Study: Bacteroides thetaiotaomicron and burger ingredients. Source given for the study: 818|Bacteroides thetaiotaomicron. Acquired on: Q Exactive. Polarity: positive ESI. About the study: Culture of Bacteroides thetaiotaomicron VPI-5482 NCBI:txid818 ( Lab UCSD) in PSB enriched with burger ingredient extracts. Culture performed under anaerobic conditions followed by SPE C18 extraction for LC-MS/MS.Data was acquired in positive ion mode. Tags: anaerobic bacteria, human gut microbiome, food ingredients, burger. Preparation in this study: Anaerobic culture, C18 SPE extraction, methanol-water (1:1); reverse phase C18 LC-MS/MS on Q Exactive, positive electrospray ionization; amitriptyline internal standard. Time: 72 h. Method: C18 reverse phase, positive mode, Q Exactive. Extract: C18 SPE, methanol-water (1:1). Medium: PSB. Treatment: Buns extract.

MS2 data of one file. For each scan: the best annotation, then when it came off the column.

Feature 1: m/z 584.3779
strong (>30%): 70.0655 [C4H8N+] 226.1188 [C10H16N3O3+] 357.2135 [C16H29N4O5+] 129.1025 [C6H13N2O+]
medium (5-30%): 115.0867 [C5H11N2O+] 242.1505 [C11H20N3O3+] 84.0811 [C5H10N+] 198.1239 [C9H16N3O2+] 243.1340 [C11H19N2O4+] 86.0965 [C5H12N+] 340.1873 [C16H26N3O5+] 84.0444 [C4H6NO+] 260.1612 86.0603 [C4H8NO+] 584.3710 [C27H50N7O7+ (precursor)]
weak (<5%): 187.1079 [C8H15N2O3+] 155.0816 [C7H11N2O2+] 244.1299
Result: C27H50N7O7+; most likely C27H49N7O7 as [M+H]+. No structure assigned. RT 229 s.
Ranked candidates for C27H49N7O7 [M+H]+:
  CC(C)CC(NC(=O)C(CCC(N)=O)NC(=O)C1CCCN1C(=O)C(NC(=O)C(N)CCCCN)C(C)C)C(=O)O (in silico) (0.09)
  CCC(C)C(NC(=O)C(CCC(N)=O)NC(=O)C1CCCN1C(=O)C(NC(=O)C(N)CCCCN)C(C)C)C(=O)O (in silico) (0.03)
  other (0.88)

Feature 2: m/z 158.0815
strong (>30%): 158.0814 [C7H12NO3+ (precursor)] 112.0758 [C6H10NO+ (CH2O2 lost)]
medium (5-30%): 70.0655 [C4H8N+ (C3H4O3 lost)] 84.0446 [C4H6NO+ (C3H6O2 lost)] 140.0708 [C7H10NO2+ (H2O lost)] 98.0602 [C5H8NO+ (C2H4O2 lost)]
weak (<5%): 116.0707 [C5H10NO2+ (C2H2O lost)] 125.0029 116.9860 130.0865 [C6H12NO2+ (CO lost)] 98.9756 106.9920 130.0669 130.0502 134.9965
Result: The ion is C7H12NO3+. RT 121 s.
Ranked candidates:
  2-(ethylamino)pentanedioic acid, CCNC(CCC(=O)O)C(=O)O as [M+H-H2O]+ (0.10)
  1-ethyl-5-oxopyrrolidine-2-carboxylic acid, CCN1C(=O)CCC1C(=O)O as [M+H]+ (0.06)
  other (0.84)

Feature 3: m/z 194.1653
strong (>30%): 194.1654 [C11H20N3+ (precursor)] 126.1153
medium (5-30%): 177.1388 [C11H17N2+ (NH3 lost)]
weak (<5%): 170.9731 142.9785 125.1076 141.9706 122.0272 76.0219 72.0811 111.0917 139.0867
Result: C11H20N3+; most likely C11H19N3 as [M+H]+. No structure assigned. RT 135 s.
Ranked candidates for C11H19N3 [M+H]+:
  Cc1ccc(N)c(NCCCCN)c1 (in silico) (0.07)
  CC(C)C(N)c1nc2c([nH]1)CCCC2 (0.03)
  other (0.90)

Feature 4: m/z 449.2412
strong (>30%): 70.0655 [C4H8N+] 279.1344 [C14H19N2O4+ (C8H14N2O2 lost)]
medium (5-30%): 86.0966 [C5H12N+] 72.0812 [C4H10N+] 203.1028 [C8H15N2O4+] 143.1182 [C7H15N2O+] 120.0809 [C8H10N+]
weak (<5%): 86.0602 173.0927 136.0760 129.1026 84.0447
Result: C22H33N4O6+; most likely C22H32N4O6 as [M+H]+. No structure assigned. RT 237 s.
Ranked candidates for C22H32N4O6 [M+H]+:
  CCC(C)C(NC(=O)CN)C(=O)N1CCCC1C(=O)NC(Cc1ccc(O)cc1)C(=O)O (in silico) (0.09)
  CC(C)CC(NC(=O)CN)C(=O)N1CCCC1C(=O)NC(Cc1ccc(O)cc1)C(=O)O (in silico) (0.03)
  other (0.88)

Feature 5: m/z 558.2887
strong (>30%): 171.0767 [C7H11N2O3+] 70.0655 [C4H8N+] 147.0766 [C5H11N2O3+] 430.2304 [C18H32N5O7+ (C5H8N2O2 lost)] 86.0965 [C5H12N+] 86.0602 [C4H8NO+]
medium (5-30%): 187.1080 [C8H15N2O3+] 143.0816 [C6H11N2O2+] 284.1612 358.1730 [C14H24N5O6+] 130.0500 [C5H8NO3+] 226.1191 [C10H16N3O3+] 188.1022 101.0712 [C4H9N2O+] 115.0866 [C5H11N2O+] 260.1608 [C11H22N3O4+] 412.2178 [C18H30N5O6+ (C5H10N2O3 lost)] 256.1662 [C12H22N3O3+]
Result: C23H40N7O9+; most likely C23H39N7O9 as [M+H]+. No structure assigned. RT 108 s.

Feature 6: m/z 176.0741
strong (>30%): 130.0686 [C6H12NS+ (CH2O2 lost)] 176.0740 [C7H14NO2S+ (precursor)] 58.0657 [C3H8N+ (C4H6O2S lost)] 90.0373 [C3H8NS+ (C4H6O2 lost)]
medium (5-30%): 89.0421 [C4H9S+ (C3H5NO2 lost)] 87.0264 [C4H7S+ (C3H7NO2 lost)] 56.0500 [C3H6N+ (C4H8O2S lost)] 113.0420 [C6H9S+ (CH5NO2 lost)] 73.0110 [C3H5S+ (C4H9NO2 lost)] 102.0551 [C4H8NO2+ (C3H6S lost)] 159.0477 [C7H11O2S+ (NH3 lost)] 61.0111 [C2H5S+ (C5H9NO2 lost)] 84.0809 [C5H10N+ (C2H4O2S lost)] 116.0707 [C5H10NO2+ (C2H4S lost)]
weak (<5%): 158.0632 [C7H12NOS+ (H2O lost)] 74.0604 [C3H8NO+ (C4H6OS lost)] 70.0655 [C4H8N+ (C3H6O2S lost)] 85.0108
Result: The ion is C7H14NO2S+. Likely class: Carboxylic acids and derivatives. RT 118 s.

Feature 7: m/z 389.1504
strong (>30%): 147.0766 [C5H11N2O3+] 167.0818 [C8H11N2O2+] 86.0966 [C5H12N+] 84.0446 [C4H6NO+] 150.0583 [C5H12NO2S+] 129.0661 [C5H9N2O2+] 70.0655 [C4H8N+]
medium (5-30%): 104.0531 [C4H10NS+] 240.0988 [C10H14N3O4+ (C5H11NO2S lost)] 72.0812 [C4H10N+] 136.0761 [C8H10NO+] 212.1032 [C9H14N3O3+ (C6H11NO3S lost)] 56.0501 [C3H6N+] 195.0769 [C9H11N2O3+ (C6H14N2O3S lost)] 133.0318 [C5H9O2S+] 110.0713 [C5H8N3+] 215.0847 [C9H15N2O2S+ (C6H10N2O4 lost)] 243.0807 [C10H15N2O3S+ (C5H10N2O3 lost)]
Result: C15H25N4O6S+; most likely C15H24N4O6S as [M+H]+. No structure assigned. RT 192 s.
Ranked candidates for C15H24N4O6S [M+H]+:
  CSCCC(NC(=O)C(CCC(N)=O)NC(=O)C1CCC(=O)N1)C(=O)O (in silico) (0.21)
  other (0.79)

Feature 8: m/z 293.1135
strong (>30%): 136.0759 [C8H10NO+ (C6H7NO4 lost)] 247.1081 [C13H15N2O3+ (CH2O2 lost)] 107.0493 [C7H7O+ (C7H10N2O4 lost)]
medium (5-30%): 275.1030 [C14H15N2O4+ (H2O lost)] 84.0446 [C4H6NO+] 86.0966 [C5H12N+] 70.0656 [C4H8N+] 202.0867 [C12H12NO2+ (C2H5NO3 lost)] 153.0660 [C7H9N2O2+ (C7H8O3 lost)]
weak (<5%): 129.1025 [C6H13N2O+ (C8H4O4 lost)] 130.0501 72.0813 247.1566 219.1609 143.1181 125.0711 84.0810 293.1135 [C14H17N2O5+ (precursor)]
Result: C14H17N2O5+; most likely C14H16N2O5 as [M+H]+. No structure assigned. RT 133 s.
Ranked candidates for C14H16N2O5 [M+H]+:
  O=C(O)CCC1NC(=O)C(Cc2ccc(O)cc2)NC1=O (in silico) (0.14)
  other (0.86)

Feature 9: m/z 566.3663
strong (>30%): 226.1190 [C10H16N3O3+] 70.0655 [C4H8N+] 339.2032 [C16H27N4O4+]
medium (5-30%): 129.1022 [C6H13N2O+] 84.0810 [C5H10N+] 115.0867 [C5H11N2O+] 198.1237 [C9H16N3O2+] 197.1653 [C11H21N2O+] 217.1198 [C10H13N6+] 422.2790 86.0967 [C5H12N+] 183.1497 [C10H19N2O+] 214.1550 [C10H20N3O2+] 101.0711 [C4H9N2O+] 538.3704 [C26H48N7O5+ (CO lost)]
weak (<5%): 313.2601 [C16H33N4O2+] 243.1448 [C10H19N4O3+] 87.0557
Result: C27H48N7O6+; most likely C27H47N7O6 as [M+H]+. No structure assigned. Likely class: Carboxylic acids and derivatives. RT 210 s.

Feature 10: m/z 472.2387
strong (>30%): 70.0655 [C4H8N+] 229.1186 [C10H17N2O4+] 102.0551 [C4H8NO2+] 208.1083 [C10H14N3O2+] 183.1131 [C9H15N2O2+] 181.0974 [C9H13N2O2+]
medium (5-30%): 209.0922 [C10H13N2O3+] 84.0446 [C4H6NO+] 180.1134 [C9H14N3O+] 454.2309 [C20H32N5O7+ (H2O lost)] 72.0812 [C4H10N+] 86.0966 [C5H12N+] 338.1357 [C15H20N3O6+ (C5H14N2O2 lost)] 83.0607 [C4H7N2+] 118.0864 [C5H12NO2+] 247.1294 [C10H19N2O5+] 274.1404 [C11H20N3O5+ (C9H14N2O3 lost)] 155.0820 [C7H11N2O2+]
Result: C20H34N5O8+; most likely C20H33N5O8 as [M+H]+. No structure assigned. RT 114 s.
Ranked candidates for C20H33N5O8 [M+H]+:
  CC(C)C(NC(=O)C(CCC(=O)O)NC(=O)C1CCCN1C(=O)C(N)CCC(N)=O)C(=O)O (in silico) (0.12)
  other (0.88)

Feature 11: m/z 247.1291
strong (>30%): 86.0966 [C5H12N+ (C5H7NO5 lost)] 201.1234 [C9H17N2O3+ (CH2O2 lost)] 132.1020 [C6H14NO2+ (C4H5NO3 lost)] 181.0610 [C8H9N2O3+ (C2H10O2 lost)] 70.0292 [C3H4NO+ (C7H15NO4 lost)]
medium (5-30%): 247.1295 [C10H19N2O5+ (precursor)] 199.0717 [C8H11N2O4+ (C2H8O lost)] 74.0240 [C2H4NO2+ (C8H15NO3 lost)] 155.1180 [C8H15N2O+ (C2H4O4 lost)] 111.0552 [C5H7N2O+ (C5H12O4 lost)] 139.0500 70.0656 [C4H8N+ (C6H11NO5 lost)] 201.1032 183.1132 [C9H15N2O2+ (CH2O2 + H2O lost)] 88.0394 [C3H6NO2+ (C7H13NO3 lost)] 153.0665 [C7H9N2O2+ (C3H10O3 lost)]
weak (<5%): 229.0653 84.0809 [C5H10N+ (C5H9NO5 lost)]
Result: C10H19N2O5+; most likely C10H18N2O5 as [M+H]+. No structure assigned. RT 131 s.
Ranked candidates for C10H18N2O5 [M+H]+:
  beta-Aspartylleucine, CC(C)CC(NC(=O)CC(N)C(=O)O)C(=O)O (0.43)
  Asp-Ile, CCC(C)C(NC(=O)C(N)CC(=O)O)C(=O)O (0.03)
  other (0.54)

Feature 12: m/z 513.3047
strong (>30%): 70.0655 [C4H8N+] 343.1983 [C15H27N4O5+ (C8H14N2O2 lost)] 155.0817 [C7H11N2O2+] 86.0966 [C5H12N+]
medium (5-30%): 268.1659 [C13H22N3O3+] 72.0812 [C4H10N+] 189.1238 [C8H17N2O3+] 171.1128 [C8H15N2O2+] 143.1180 [C7H15N2O+] 127.0868 [C6H11N2O+] 240.1718 [C12H22N3O2+] 245.1132 [C10H17N2O5+]
weak (<5%): 84.0443 [C4H6NO+] 504.2340 205.0944 130.0491
Result: C23H41N6O7+; most likely C23H40N6O7 as [M+H]+. No structure assigned. RT 211 s.
